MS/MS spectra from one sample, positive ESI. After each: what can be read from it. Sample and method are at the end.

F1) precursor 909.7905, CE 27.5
strong (>30%): 909.7896 [C57H106NaO6+ precursor]
medium (5-30%): 81.0707 [C6H9+] 83.0863 [C6H11+] 95.0861 [C7H11+] 97.1018 [C7H13+] 109.1016 [C8H13+] 603.5356 605.5515 625.5179 [C39H70NaO4+] 627.5336 [C39H72NaO4+]
weak (<5%): 67.0551 [C5H7+] 69.0708 [C5H9+] 71.0864 [C5H11+] 85.1018 [C6H13+] 101.0881 111.1172 [C8H15+] 121.1017 [C9H13+] 135.1173 [C10H15+] 265.2534 [C18H33O+] 577.5233 [C37H69O4+] 599.5020 [C37H68NaO4+] 653.5525 [C41H74NaO4+]
Result: Ion formula probably C57H106NaO6+. Retention 22.7 min.

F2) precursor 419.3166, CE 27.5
strong (>30%): 57.0708 [C4H9+] 71.0863 [C5H11+] 85.1019 [C6H13+] 96.9637 107.0497 [C7H7O+] 149.0236 [C8H5O3+] 201.1125 [C10H17O4+] 202.1158
medium (5-30%): 80.9486 111.0447 [C6H7O2+] 112.0477 129.0550 [C6H9O3+] 147.0655 [C6H11O4+] 148.0689 164.9206 167.0342 [C8H7O4+] 171.1018 [C9H15O3+] 183.1020 [C10H15O3+] 184.1055 191.0706 [C11H11O3+] 209.0815 [C11H13O4+] 419.3153 [C26H43O4+ precursor]
Result: Likely formula C26H42O4 ([M+H]+, ion C26H43O4+). Estimated probability 0.95. Retention 22.7 min.
Structure candidates for C26H42O4 [M+H]+, most likely first: Diisononyl phthalate, CC(C)CCCCCCOC(=O)c1ccccc1C(=O)OCCCCCCC(C)C (0.21) | Bis(3,5,5-trimethylhexyl) phthalate, CC(CCOC(=O)c1ccccc1C(=O)OCCC(C)CC(C)(C)C)CC(C)(C)C (0.07) | Dinonyl phthalate, CCCCCCCCCOC(=O)c1ccccc1C(=O)OCCCCCCCCC (0.05) | bis(4,6-dimethylheptyl) benzene-1,2-dicarboxylate, CC(C)CC(C)CCCOC(=O)c1ccccc1C(=O)OCCCC(C)CC(C)C (0.03) | something else (0.64)

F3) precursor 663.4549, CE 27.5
strong (>30%): 495.2669 [C30H40O4P+] 551.3293 [C34H48O4P+]
medium (5-30%): 383.1410 [C22H24O4P+] 439.2040 [C26H32O4P+] 555.3245 611.3882
weak (<5%): 55.0297 607.3931 [C38H56O4P+]
Result: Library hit: Tris(2,4-di-tert-butylphenyl)phosphate; C42H63O4P; [M+H]+; CC(C)(C)c1ccc(OP(=O)(Oc2ccc(C(C)(C)C)cc2C(C)(C)C)Oc2ccc(C(C)(C)C)cc2C(C)(C)C)c(C(C)(C)C)c1. Class: Organic phosphoric acids and derivatives. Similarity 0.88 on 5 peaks. Retention 22.8 min.

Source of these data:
Organism: Homo sapiens
Instrument: Thermo Q Exactive Orbitrap
Run details: clinical group: healthy; material: adipose tissue; extract: acetonitrile phase (polar lipids); sample source: Gluteal WAT; chromatography: Reversed phase; Thermo Accucore C18 (150 x 2.1mm,2.6um); extraction phase: ACN
Project: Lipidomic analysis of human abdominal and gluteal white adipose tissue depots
